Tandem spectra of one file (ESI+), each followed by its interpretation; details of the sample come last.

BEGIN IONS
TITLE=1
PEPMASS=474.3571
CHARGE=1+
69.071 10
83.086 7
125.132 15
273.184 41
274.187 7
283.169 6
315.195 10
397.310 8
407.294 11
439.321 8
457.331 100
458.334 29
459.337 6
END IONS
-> Composition C29H48NO4+; not identified further. (p = 0.98). Eluted at 17.3 min.
Fragment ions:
69.071: C5H9+
83.086: C6H11+
125.132: C9H17+
273.184: C18H25O2+
315.195: C20H27O3+ (loss of C9H21NO)
397.310: C27H41O2+ (loss of C2H7NO2)
407.294: C28H39O2+ (loss of CH9NO2)
439.321: C29H43O3+ (loss of H2O + NH3)
457.331: C29H45O4+ (loss of NH3)

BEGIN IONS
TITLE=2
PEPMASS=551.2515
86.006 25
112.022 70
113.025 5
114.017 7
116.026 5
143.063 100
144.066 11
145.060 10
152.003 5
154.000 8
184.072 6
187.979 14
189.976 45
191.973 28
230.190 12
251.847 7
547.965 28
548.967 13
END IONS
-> No confident match or formula. Eluted at 11.3 min.

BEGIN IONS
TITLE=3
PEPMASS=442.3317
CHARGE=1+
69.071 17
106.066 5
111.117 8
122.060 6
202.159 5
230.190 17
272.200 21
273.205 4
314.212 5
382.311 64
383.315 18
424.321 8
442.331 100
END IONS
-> Ion C28H44NO3+, likely [M+H]+ of C28H43NO3; structure open. (p = 0.79). Eluted at 14.1 min.
Fragment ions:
69.071: C5H9+
106.066: C7H8N+
111.117: C8H15+
122.060: C7H8NO+
272.200: C18H26NO+ (loss of C10H18O2)
314.212: C20H28NO2+ (loss of C8H16O)
382.311: C26H40NO+ (loss of C2H4O2)
424.321: C28H42NO2+ (loss of H2O)
442.331: precursor

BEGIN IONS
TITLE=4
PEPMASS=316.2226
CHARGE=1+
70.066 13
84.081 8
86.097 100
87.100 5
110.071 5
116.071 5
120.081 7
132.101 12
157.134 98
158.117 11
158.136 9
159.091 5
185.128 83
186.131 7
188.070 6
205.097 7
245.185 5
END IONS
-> Ion C15H30N3O4+, likely [M+H]+ of C15H29N3O4; structure open. (p = 0.98). Eluted at 4.8 min.
Chance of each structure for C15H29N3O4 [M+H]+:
Ala-Ile-Ile, CCC(C)C(NC(=O)C(NC(=O)C(C)N)C(C)CC)C(=O)O (0.08)
Ala-Ile-Leu, CCC(C)C(NC(=O)C(C)N)C(=O)NC(CC(C)C)C(=O)O (0.06)
Ala-Leu-Ile, CCC(C)C(NC(=O)C(CC(C)C)NC(=O)C(C)N)C(=O)O (0.05)
Ala-Leu-Leu, CC(C)CC(NC(=O)C(CC(C)C)NC(=O)C(C)N)C(=O)O (0.03)
not listed (0.78)
Fragment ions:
70.066: C4H8N+
84.081: C5H10N+
86.097: C5H12N+
110.071: C5H8N3+
116.071: C5H10NO2+
132.101: C6H14NO2+ (loss of C9H16N2O2)
157.134: C8H17N2O+ (loss of C7H13NO3)
158.117: C8H16NO2+ (loss of C7H14N2O2)
159.091: C10H11N2+ (loss of C5H19NO4)
185.128: C9H17N2O2+ (loss of C6H13NO2)
245.185: C12H25N2O3+ (loss of C3H5NO)

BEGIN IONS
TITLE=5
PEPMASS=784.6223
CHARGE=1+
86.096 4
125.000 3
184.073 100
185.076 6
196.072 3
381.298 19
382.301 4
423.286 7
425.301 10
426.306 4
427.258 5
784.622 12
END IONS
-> Tentative composition C45H87NO7P+. (p = 0.64). Eluted at 15.7 min.
Fragment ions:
184.073: C5H15NO4P+
381.298: C23H41O4+
423.286: C21H44O6P+
425.301: C21H46O6P+
427.258: C23H40O5P+
784.622: precursor

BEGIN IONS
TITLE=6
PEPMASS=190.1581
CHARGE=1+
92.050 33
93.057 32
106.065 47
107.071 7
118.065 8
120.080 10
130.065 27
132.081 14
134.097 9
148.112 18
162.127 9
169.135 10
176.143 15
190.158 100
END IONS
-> Composition C13H20N+; not identified further. Likely class: Pyridines and derivatives. May be an in-source fragment. (p = 0.99). Eluted at 6.8 min.
Fragment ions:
92.050: C6H6N+ (loss of C7H14)
93.057: C6H7N+•
106.065: C7H8N+ (loss of C6H12)
118.065: C8H8N+ (loss of C5H12)

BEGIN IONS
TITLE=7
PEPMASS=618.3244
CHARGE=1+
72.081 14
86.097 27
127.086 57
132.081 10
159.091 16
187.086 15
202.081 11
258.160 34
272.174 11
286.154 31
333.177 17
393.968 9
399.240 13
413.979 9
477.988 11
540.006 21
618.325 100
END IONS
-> Ion C29H44N7O8+, likely [M+H]+ of C29H43N7O8; structure open. Likely class: Polypeptides. (p = 0.96). Eluted at 5.1 min.
Fragment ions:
72.081: C4H10N+
86.097: C5H12N+
127.086: C6H11N2O+
159.091: C10H11N2+
187.086: C11H11N2O+
258.160: C15H20N3O+
286.154: C16H20N3O2+
333.177: C13H25N4O6+
618.325: precursor

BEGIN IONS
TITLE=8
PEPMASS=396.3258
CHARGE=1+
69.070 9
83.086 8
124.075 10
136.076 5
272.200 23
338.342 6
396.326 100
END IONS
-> Composition C27H42NO+; not identified further. (p = 0.92). Eluted at 17.2 min.
Chance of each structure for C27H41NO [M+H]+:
N,N-bis[(2E)-3,7-dimethylocta-2,6-dienyl]-2-methoxyaniline, COc1ccccc1N(CC=C(C)CCC=C(C)C)CC=C(C)CCC=C(C)C (0.11)
CCC1CCC(C)C(N2CCC(c3cc(C#CCC(C)C)ccc3OC)CC2)C1 (0.03)
not listed (0.86)
Fragment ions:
69.070: C5H9+
83.086: C6H11+
124.075: C7H10NO+
136.076: C8H10NO+
272.200: C18H26NO+ (loss of C9H16)
396.326: precursor

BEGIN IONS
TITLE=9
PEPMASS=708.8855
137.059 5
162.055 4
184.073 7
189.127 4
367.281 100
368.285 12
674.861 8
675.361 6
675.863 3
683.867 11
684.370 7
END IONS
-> Unknown. Eluted at 12.7 min.

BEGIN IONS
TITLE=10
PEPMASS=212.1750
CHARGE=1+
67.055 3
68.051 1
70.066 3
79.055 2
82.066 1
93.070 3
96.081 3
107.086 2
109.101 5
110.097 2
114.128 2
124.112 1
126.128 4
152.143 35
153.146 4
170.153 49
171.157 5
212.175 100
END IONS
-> Ion C11H22N3O+, likely [M+H]+ of C11H21N3O; structure open. (p = 0.76). Eluted at 5.7 min.
Chance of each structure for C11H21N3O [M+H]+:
6-epi-monanchorin, CCCCCC1OC2CCC1NC(=N)N2 (0.41)
5-pentyl-9-oxa-2,4-diazabicyclo[4.2.1]non-2-en-3-amine, CCCCCC1N=C(N)NC2CCC1O2 (0.13)
not listed (0.46)
Fragment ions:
70.066: C4H8N+ (loss of C7H14N2O)
79.055: C6H7+ (loss of C5H15N3O)
93.070: C7H9+ (loss of C4H13N3O)
96.081: C6H10N+ (loss of C5H12N2O)
109.101: C8H13+ (loss of C3H9N3O)
110.097: C7H12N+ (loss of C4H10N2O)
114.128: C7H16N+ (loss of C4H6N2O)
126.128: C8H16N+ (loss of C3H6N2O)
152.143: C10H18N+ (loss of CH4N2O)
170.153: C10H20NO+ (loss of CH2N2)
212.175: precursor

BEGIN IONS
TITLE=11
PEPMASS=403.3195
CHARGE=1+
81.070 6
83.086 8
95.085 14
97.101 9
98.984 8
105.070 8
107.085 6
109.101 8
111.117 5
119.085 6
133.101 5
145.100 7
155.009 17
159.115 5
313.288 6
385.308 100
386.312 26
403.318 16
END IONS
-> Composition C26H43O3+; not identified further. (p = 0.99). Eluted at 16.3 min.
Fragment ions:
81.070: C6H9+
83.086: C6H11+
95.085: C7H11+
97.101: C7H13+
105.070: C8H9+
107.085: C8H11+
109.101: C8H13+
111.117: C8H15+
119.085: C9H11+
313.288: C23H37+ (loss of C3H6O3)
385.308: C26H41O2+ (loss of H2O)
403.318: precursor

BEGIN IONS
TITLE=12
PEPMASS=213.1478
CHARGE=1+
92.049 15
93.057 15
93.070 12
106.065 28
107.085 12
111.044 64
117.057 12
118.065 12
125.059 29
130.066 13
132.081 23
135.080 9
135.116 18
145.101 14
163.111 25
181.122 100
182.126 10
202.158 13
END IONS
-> Ion C12H21O3+, likely [M+H]+ of C12H20O3; structure open. (p = 0.94). Eluted at 8.8 min.
Fragment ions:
93.070: C7H9+ (loss of C5H12O3)
107.085: C8H11+ (loss of C4H10O3)
111.044: C6H7O2+ (loss of C6H14O)
125.059: C7H9O2+ (loss of C5H12O)
135.080: C9H11O+ (loss of C3H10O2)
135.116: C10H15+ (loss of C2H6O3)
145.101: C11H13+ (loss of CH8O3)
163.111: C11H15O+ (loss of CH6O2)
181.122: C11H17O2+ (loss of CH4O)

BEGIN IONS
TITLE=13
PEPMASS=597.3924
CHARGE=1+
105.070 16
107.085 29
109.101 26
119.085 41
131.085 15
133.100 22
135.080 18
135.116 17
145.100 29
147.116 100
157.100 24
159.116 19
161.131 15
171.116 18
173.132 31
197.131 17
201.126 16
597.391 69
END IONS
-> Composition C40H53O4+; not identified further. (p = 1.00). Eluted at 15.8 min.
Fragment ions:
105.070: C8H9+
107.085: C8H11+
109.101: C8H13+
119.085: C9H11+
135.080: C9H11O+
135.116: C10H15+
145.100: C11H13+
147.116: C11H15+
157.100: C12H13+
159.116: C12H15+
171.116: C13H15+
173.132: C13H17+
197.131: C15H17+
201.126: C14H17O+
597.391: precursor

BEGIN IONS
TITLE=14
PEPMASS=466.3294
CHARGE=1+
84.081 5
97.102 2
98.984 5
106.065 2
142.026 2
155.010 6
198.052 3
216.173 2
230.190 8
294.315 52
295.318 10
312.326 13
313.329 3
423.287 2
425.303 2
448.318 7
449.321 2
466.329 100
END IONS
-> Ion C23H49NO6P+, likely [M+H]+ of C23H48NO6P; structure open. Likely class: Glycerophospholipids. (p = 0.94). Eluted at 12.5 min.
Chance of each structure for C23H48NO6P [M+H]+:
CCCCCCCCC=CCCCCCCCCNCCOP(=O)(O)OCC(O)CO (in silico) (0.09)
not listed (0.91)
Fragment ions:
84.081: C5H10N+
98.984: H4O4P+
155.010: C3H8O5P+
198.052: C5H13NO5P+
294.315: C20H40N+ (loss of C3H9O6P)
312.326: C20H42NO+ (loss of C3H7O5P)
423.287: C21H44O6P+ (loss of C2H5N)
425.303: C21H46O6P+ (loss of C2H3N)
448.318: C23H47NO5P+ (loss of H2O)
466.329: precursor

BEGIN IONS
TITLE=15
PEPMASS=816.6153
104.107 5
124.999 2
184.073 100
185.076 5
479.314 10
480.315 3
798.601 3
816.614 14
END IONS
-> No annotation. Eluted at 17.3 min.

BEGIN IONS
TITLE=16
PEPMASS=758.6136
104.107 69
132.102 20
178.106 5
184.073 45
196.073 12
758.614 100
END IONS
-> Unassigned. Eluted at 17.7 min.

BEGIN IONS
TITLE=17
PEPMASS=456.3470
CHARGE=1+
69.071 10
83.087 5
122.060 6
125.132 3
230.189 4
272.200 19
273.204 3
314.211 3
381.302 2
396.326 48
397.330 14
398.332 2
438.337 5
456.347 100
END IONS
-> Ion C29H46NO3+, likely [M+H]+ of C29H45NO3; structure open. (p = 0.80). Eluted at 14.9 min.
Fragment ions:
69.071: C5H9+
122.060: C7H8NO+
125.132: C9H17+
272.200: C18H26NO+ (loss of C11H20O2)
314.211: C20H28NO2+ (loss of C9H18O)
396.326: C27H42NO+ (loss of C2H4O2)
438.337: C29H44NO2+ (loss of H2O)
456.347: precursor

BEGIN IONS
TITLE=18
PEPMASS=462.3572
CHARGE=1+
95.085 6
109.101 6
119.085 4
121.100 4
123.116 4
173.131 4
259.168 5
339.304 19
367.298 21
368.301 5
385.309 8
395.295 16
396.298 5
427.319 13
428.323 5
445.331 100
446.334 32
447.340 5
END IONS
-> Composition C28H48NO4+; not identified further. (p = 0.98). Eluted at 17.3 min.
Fragment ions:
95.085: C7H11+
109.101: C8H13+
119.085: C9H11+
123.116: C9H15+
173.131: C13H17+
339.304: C25H39+ (loss of C3H9NO4)
367.298: C26H39O+ (loss of C2H9NO3)
385.309: C26H41O2+ (loss of C2H7NO2)
395.295: C27H39O2+ (loss of CH9NO2)
427.319: C28H43O3+ (loss of H2O + NH3)
445.331: C28H45O4+ (loss of NH3)

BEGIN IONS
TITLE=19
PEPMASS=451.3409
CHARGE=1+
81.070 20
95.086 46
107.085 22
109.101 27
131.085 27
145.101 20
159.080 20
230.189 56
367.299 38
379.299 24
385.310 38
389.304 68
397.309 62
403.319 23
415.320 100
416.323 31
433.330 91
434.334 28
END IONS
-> Composition C27H47O5+; not identified further. (p = 1.00). Eluted at 8.3 min.
Fragment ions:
81.070: C6H9+
95.086: C7H11+
107.085: C8H11+
109.101: C8H13+
145.101: C11H13+
159.080: C11H11O+
367.299: C26H39O+ (loss of CH8O4)
379.299: C27H39O+ (loss of H8O4)
385.310: C26H41O2+ (loss of CH6O3)
389.304: C25H41O3+ (loss of C2H6O2)
397.309: C27H41O2+ (loss of 3 H2O)
403.319: C26H43O3+ (loss of CH4O2)
415.320: C27H43O3+ (loss of 2 H2O)
433.330: C27H45O4+ (loss of H2O)

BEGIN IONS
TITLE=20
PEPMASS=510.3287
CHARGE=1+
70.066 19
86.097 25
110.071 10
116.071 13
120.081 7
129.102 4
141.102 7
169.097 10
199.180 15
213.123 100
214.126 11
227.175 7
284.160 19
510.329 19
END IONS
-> Ion C25H44N5O6+, likely [M+H]+ of C25H43N5O6; structure open. Likely class: Polypeptides. (p = 1.00). Eluted at 4.9 min.
Fragment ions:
70.066: C4H8N+
86.097: C5H12N+
110.071: C5H8N3+
116.071: C5H10NO2+
141.102: C7H13N2O+
169.097: C8H13N2O2+
199.180: C11H23N2O+
213.123: C10H17N2O3+
227.175: C12H23N2O2+
284.160: C13H22N3O4+
510.329: precursor

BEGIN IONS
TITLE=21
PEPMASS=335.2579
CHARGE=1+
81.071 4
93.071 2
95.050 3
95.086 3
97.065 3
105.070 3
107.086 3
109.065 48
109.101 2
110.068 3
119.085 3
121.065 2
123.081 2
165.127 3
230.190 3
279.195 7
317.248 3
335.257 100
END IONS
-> Composition C21H35O3+; not identified further. (p = 1.00). Eluted at 14.2 min.
Fragment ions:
81.071: C6H9+
93.071: C7H9+
95.050: C6H7O+
95.086: C7H11+
97.065: C6H9O+
105.070: C8H9+
107.086: C8H11+
109.065: C7H9O+
109.101: C8H13+
119.085: C9H11+
123.081: C8H11O+
165.127: C11H17O+ (loss of C10H18O2)
279.195: C17H27O3+ (loss of C4H8)
317.248: C21H33O2+ (loss of H2O)
335.257: precursor

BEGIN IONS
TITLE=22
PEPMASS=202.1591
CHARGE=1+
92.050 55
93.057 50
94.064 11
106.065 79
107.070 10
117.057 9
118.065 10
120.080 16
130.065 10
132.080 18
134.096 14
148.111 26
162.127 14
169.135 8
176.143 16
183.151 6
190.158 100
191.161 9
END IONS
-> Composition C14H20N+; not identified further. Likely class: Pyridines and derivatives. (p = 0.90). Eluted at 6.8 min.
Fragment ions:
92.050: C6H6N+ (loss of C8H14)
93.057: C6H7N+•
94.064: C6H8N+ (loss of C8H12)
106.065: C7H8N+ (loss of C7H12)
118.065: C8H8N+ (loss of C6H12)

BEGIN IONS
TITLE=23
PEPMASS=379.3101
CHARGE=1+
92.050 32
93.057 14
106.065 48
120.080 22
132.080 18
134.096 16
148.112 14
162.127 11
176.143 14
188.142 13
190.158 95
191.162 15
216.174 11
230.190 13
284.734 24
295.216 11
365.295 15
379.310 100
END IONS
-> Composition C26H39N2+; not identified further. Likely class: Pyridines and derivatives. This ion alone may not settle the call. (p = 0.93). Eluted at 6.5 min.
Fragment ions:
92.050: C6H6N+
93.057: C6H7N+•
106.065: C7H8N+
295.216: C20H27N2+ (loss of C6H12)
365.295: C25H37N2+ (loss of CH2)
379.310: precursor

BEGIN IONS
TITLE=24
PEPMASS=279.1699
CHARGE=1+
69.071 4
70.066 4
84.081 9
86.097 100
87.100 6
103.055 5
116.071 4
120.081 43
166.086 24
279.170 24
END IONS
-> C15H22N2O3, seen as [M+H]+. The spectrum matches H-Leu-Phe-OH, CC(C)CC(N)C(=O)NC(Cc1ccccc1)C(=O)O (MSI level 2). A positional isomer or stereoisomer could give the same spectrum. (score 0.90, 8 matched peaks). Eluted at 4.7 min.
Fragment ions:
70.066: C4H8N+
84.081: C5H10N+ (loss of C10H13NO3)
86.097: C5H12N+ (loss of C10H11NO3)
116.071: C5H10NO2+ (loss of C10H13NO)
166.086: C9H12NO2+ (loss of C6H11NO)
279.170: precursor

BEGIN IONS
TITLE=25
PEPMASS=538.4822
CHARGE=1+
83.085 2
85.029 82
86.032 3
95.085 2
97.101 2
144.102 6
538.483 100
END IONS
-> Composition C33H64NO4+; not identified further. Likely class: Fatty Acyls. (p = 0.98). Eluted at 16.1 min.
Fragment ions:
85.029: C4H5O2+
144.102: C7H14NO2+
538.483: precursor

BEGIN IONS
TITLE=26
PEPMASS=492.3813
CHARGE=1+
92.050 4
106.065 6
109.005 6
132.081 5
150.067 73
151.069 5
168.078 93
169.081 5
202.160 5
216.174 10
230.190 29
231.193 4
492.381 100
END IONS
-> Composition C26H55NO5P+; not identified further. (p = 0.99). Eluted at 11.3 min.
Fragment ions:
92.050: C6H6N+
106.065: C7H8N+
109.005: C2H6O3P+
168.078: C5H15NO3P+
492.381: precursor

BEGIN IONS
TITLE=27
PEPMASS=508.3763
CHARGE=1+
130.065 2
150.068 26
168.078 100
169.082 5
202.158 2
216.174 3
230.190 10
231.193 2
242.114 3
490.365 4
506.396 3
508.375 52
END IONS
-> Composition C26H55NO6P+; not identified further. Likely class: Glycerophospholipids. (p = 0.99). Eluted at 11.9 min.
Chance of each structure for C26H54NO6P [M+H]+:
CCCCCCCCCCCCCCCCCC(=O)OCC(O)COP(=O)([O-])CC[N+](C)(C)C (in silico) (0.14)
CCCCCCCCCCCCCCCCOCC(COP(=O)([O-])CC[N+](C)(C)C)OC(C)=O (0.04)
not listed (0.82)
Fragment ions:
168.078: C5H15NO3P+
490.365: C26H53NO5P+ (loss of H2O)
508.375: precursor

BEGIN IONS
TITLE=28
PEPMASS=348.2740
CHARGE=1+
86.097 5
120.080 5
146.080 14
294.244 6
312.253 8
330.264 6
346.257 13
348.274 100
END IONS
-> Ion C18H38NO5+, likely [M+H]+ of C18H37NO5; structure open. (p = 0.98). Eluted at 5.6 min.
Fragment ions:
146.080: C6H12NO3+
294.244: C18H32NO2+ (loss of 3 H2O)
312.253: C18H34NO3+ (loss of 2 H2O)
330.264: C18H36NO4+ (loss of H2O)
348.274: precursor

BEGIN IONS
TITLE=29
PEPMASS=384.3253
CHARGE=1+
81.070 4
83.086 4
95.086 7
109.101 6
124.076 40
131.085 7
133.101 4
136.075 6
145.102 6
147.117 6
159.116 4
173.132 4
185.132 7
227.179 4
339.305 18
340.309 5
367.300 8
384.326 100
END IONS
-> Composition C26H42NO+; not identified further. (p = 0.97). Eluted at 17.2 min.
Fragment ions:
81.070: C6H9+
83.086: C6H11+
95.086: C7H11+
109.101: C8H13+
124.076: C7H10NO+
131.085: C10H11+
136.075: C8H10NO+
145.102: C11H13+
147.117: C11H15+
159.116: C12H15+
173.132: C13H17+
185.132: C14H17+ (loss of C12H25NO)
227.179: C17H23+ (loss of C9H19NO)
339.305: C25H39+ (loss of CH3NO)
367.300: C26H39O+ (loss of NH3)
384.326: precursor

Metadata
Source: Lamellodysidea (sponge)
Preparation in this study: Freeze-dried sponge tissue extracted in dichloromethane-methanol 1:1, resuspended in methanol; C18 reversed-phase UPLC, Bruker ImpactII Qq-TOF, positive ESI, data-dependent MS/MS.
Extract: dichloromethane-methanol (1:1)
Method: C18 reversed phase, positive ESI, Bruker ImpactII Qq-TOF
Material: frozen sponge tissue
Setting: Solomon Islands
Project: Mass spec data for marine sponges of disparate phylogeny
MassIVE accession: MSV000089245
